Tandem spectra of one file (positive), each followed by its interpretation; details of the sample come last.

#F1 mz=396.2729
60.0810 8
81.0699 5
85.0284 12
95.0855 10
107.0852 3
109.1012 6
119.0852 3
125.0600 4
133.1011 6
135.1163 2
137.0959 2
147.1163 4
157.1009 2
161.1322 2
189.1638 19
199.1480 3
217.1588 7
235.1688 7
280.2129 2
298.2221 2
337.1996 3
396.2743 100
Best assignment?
Fragments are those of a acylcarnitine. Mass fits CAR 15:3;O, C22H37NO5, as [M+H]+. Only the carbons, unsaturation and extra oxygens of the chain are known. Retention 13.2 min.
Peaks: 60.0810: C3H10N+; 81.0699: C6H9+; 85.0284: C4H5O2+; 95.0855: C7H11+; 107.0852: C8H11+; 109.1012: C8H13+; 119.0852: C9H11+; 125.0600: C7H9O2+; 133.1011: C10H13+; 135.1163: C10H15+; 137.0959: C9H13O+; 147.1163: C11H15+; 157.1009: C12H13+; 161.1322: C12H17+; 189.1638: C14H21+; 199.1480: C15H19+; 217.1588: C15H21O+; 235.1688: C15H23O2+; 280.2129: C13H30NO5+; 337.1996: C19H29O5+ loss of C3H9N; 396.2743: C22H38NO5+ (precursor)

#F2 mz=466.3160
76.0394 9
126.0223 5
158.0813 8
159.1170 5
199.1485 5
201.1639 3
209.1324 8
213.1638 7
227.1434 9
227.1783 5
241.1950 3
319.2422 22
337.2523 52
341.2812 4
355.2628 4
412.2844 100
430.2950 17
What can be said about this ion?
[M+H]+ of glycocholic acid (C26H43NO6); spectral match. C(=O)(O)CNC(=O)CCC(C)C1CCC2C3C(O)CC4CC(O)CCC4(C)C3CC(O)C12C Regioisomers cannot be ruled out by MS2. Retention 13.3 min.
Peaks: 76.0394: C2H6NO2+; 158.0813: C7H12NO3+; 159.1170: C12H15+; 199.1485: C15H19+; 201.1639: C15H21+; 209.1324: C16H17+; 213.1638: C16H21+; 227.1434: C16H19O+; 241.1950: C18H25+; 319.2422: C24H31+; 337.2523: C24H33O+; 355.2628: C24H35O2+; 412.2844: C26H38NO3+ loss of 3 H2O; 430.2950: C26H40NO4+ loss of 2 H2O

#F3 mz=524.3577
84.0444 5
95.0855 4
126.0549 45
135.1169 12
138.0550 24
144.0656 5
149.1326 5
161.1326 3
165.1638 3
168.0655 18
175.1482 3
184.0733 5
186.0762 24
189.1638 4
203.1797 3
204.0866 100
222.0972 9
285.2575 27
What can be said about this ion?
Ion formula C29H50NO7+; adduct and structure open. Retention 13.3 min.
Peaks: 84.0444: C4H6NO+; 95.0855: C7H11+; 126.0549: C6H8NO2+; 135.1169: C10H15+; 138.0550: C7H8NO2+; 144.0656: C6H10NO3+; 149.1326: C11H17+; 168.0655: C8H10NO3+; 186.0762: C8H12NO4+; 189.1638: C14H21+; 204.0866: C8H14NO5+; 222.0972: C8H16NO6+; 285.2575: C21H33+

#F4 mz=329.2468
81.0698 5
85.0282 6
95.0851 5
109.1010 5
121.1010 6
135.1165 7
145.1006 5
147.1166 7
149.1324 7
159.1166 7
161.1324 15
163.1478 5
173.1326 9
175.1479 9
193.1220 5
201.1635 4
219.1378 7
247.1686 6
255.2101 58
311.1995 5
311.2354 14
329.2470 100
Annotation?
Ion formula C22H33O2+; adduct and structure open. Class: Steroids and steroid derivatives. Possibly formed in the source. Retention 13.2 min.
Peaks: 81.0698: C6H9+; 85.0282: C4H5O2+; 95.0851: C7H11+; 109.1010: C8H13+; 121.1010: C9H13+; 135.1165: C10H15+; 145.1006: C11H13+; 147.1166: C11H15+; 149.1324: C11H17+; 159.1166: C12H15+; 161.1324: C12H17+; 163.1478: C12H19+; 173.1326: C13H17+; 175.1479: C13H19+; 193.1220: C12H17O2+; 201.1635: C15H21+; 219.1378: C14H19O2+; 247.1686: C16H23O2+ loss of C6H10; 255.2101: C19H27+ loss of C3H6O2; 329.2470: C22H33O2+ (precursor)

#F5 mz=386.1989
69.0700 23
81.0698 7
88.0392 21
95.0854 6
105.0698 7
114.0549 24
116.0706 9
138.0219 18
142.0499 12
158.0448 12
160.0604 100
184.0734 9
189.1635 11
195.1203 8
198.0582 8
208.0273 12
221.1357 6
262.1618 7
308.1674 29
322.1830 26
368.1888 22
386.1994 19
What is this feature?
Ion formula C19H32NO5S+; adduct and structure open. Retention 13.2 min.
Peaks: 69.0700: C5H9+; 81.0698: C6H9+; 88.0392: C3H6NO2+; 95.0854: C7H11+; 105.0698: C8H9+; 114.0549: C5H8NO2+; 116.0706: C5H10NO2+; 138.0219: C3H8NO3S+; 142.0499: C6H8NO3+; 158.0448: C6H8NO4+; 160.0604: C6H10NO4+; 189.1635: C14H21+; 195.1203: C12H19S+; 198.0582: C9H12NO2S+; 208.0273: C6H10NO5S+; 262.1618: C16H24NS+; 308.1674: C17H26NO2S+ loss of C2H6O3; 322.1830: C18H28NO2S+ loss of CH2O2 + H2O; 368.1888: C19H30NO4S+ loss of H2O; 386.1994: C19H32NO5S+ (precursor)

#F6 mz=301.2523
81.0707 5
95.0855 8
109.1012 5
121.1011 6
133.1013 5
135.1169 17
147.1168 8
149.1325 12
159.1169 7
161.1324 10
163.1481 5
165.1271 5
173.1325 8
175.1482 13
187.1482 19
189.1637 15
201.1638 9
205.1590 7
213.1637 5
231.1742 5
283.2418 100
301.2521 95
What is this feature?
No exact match. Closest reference: Androsterone, CC12CCC3C(CCC4CC(O)CCC43C)C1CCC2=O ([M+H-H2O]+ 273.2213), shifted by +28.0313 (+C2H4). That gives C21H33O+. The scaffold is a hypothesis. Retention 13.2 min.
Peaks: 81.0707: C6H9+; 95.0855: C7H11+; 109.1012: C8H13+; 121.1011: C9H13+; 133.1013: C10H13+; 135.1169: C10H15+; 147.1168: C11H15+; 149.1325: C11H17+; 159.1169: C12H15+; 161.1324: C12H17+; 163.1481: C12H19+; 165.1271: C11H17O+; 173.1325: C13H17+; 175.1482: C13H19+; 187.1482: C14H19+; 189.1637: C14H21+; 201.1638: C15H21+; 205.1590: C14H21O+ loss of C7H12; 213.1637: C16H21+ loss of C5H12O; 283.2418: C21H31+ loss of H2O; 301.2521: C21H33O+ (precursor)

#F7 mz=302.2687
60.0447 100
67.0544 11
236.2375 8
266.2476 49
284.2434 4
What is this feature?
C17H36NO3+; most likely C17H35NO3 as [M+H]+. No structure assigned. Retention 13.3 min.
Chance of each structure for C17H35NO3 [M+H]+: 8% 2-dodecyl-5-(hydroxymethyl)pyrrolidine-3,4-diol, CCCCCCCCCCCCC1NC(CO)C(O)C1O; 7% CCC(O)CCCCCCCCC1CCC(O)C(CO)N1 (in silico); 4% 2-(hydroxymethyl)-6-undecylpiperidine-3,4-diol, CCCCCCCCCCCC1CC(O)C(O)C(CO)N1; 81% other
Peaks: 60.0447: C2H6NO+; 67.0544: C5H7+; 236.2375: C16H30N+ loss of CH6O3; 266.2476: C17H32NO+ loss of 2 H2O

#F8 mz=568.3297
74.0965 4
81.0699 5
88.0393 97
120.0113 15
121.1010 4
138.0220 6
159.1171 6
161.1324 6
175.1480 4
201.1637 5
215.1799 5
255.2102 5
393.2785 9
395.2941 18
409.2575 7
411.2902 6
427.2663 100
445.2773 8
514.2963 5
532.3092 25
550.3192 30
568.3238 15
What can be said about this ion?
Ion formula probably C30H50NO7S+. Retention 13.3 min.
Peaks: 74.0965: C4H12N+; 81.0699: C6H9+; 88.0393: C3H6NO2+; 120.0113: C3H6NO2S+; 138.0220: C3H8NO3S+; 159.1171: C12H15+; 161.1324: C12H17+; 175.1480: C13H19+; 201.1637: C15H21+; 215.1799: C16H23+; 255.2102: C19H27+; 393.2785: C27H37O2+; 395.2941: C27H39O2+; 411.2902: C27H39O3+; 427.2663: C27H39O2S+; 445.2773: C27H41O3S+; 532.3092: C30H46NO5S+ loss of 2 H2O; 550.3192: C30H48NO6S+ loss of H2O; 568.3238: C30H50NO7S+ (precursor)

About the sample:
Organism: Homo sapiens
Material: meconium
Method: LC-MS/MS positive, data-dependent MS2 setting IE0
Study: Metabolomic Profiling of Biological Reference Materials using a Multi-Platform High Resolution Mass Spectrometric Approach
